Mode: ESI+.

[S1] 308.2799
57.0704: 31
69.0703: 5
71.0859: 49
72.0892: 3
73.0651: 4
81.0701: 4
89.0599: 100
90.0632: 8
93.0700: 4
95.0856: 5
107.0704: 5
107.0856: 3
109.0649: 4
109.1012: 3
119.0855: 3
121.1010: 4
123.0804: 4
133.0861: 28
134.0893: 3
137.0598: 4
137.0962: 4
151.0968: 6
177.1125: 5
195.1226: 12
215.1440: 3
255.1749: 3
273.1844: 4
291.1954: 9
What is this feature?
Ion C16H38NO4+, likely [M+NH4]+ of C16H34O4; structure open. Likely class: Organooxygen compounds. RT = 4.7 min.
Peaks: 57.0704 = C4H9+; 69.0703 = C5H9+; 71.0859 = C5H11+; 81.0701 = C6H9+; 93.0700 = C7H9+; 95.0856 = C7H11+; 107.0704 = C4H11O3+; 151.0968 = C6H15O4+

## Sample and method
Organism: Homo sapiens
Mass spectrometer: Q Exactive
Preparation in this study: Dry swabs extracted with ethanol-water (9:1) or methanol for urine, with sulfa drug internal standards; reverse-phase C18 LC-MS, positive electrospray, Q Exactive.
Clinical group: healthy
Material: vagina
Extract: ethanol-water (9:1)
Method: C18 positive ESI, Q Exactive
Study: Amerindians UrbanizationGradient
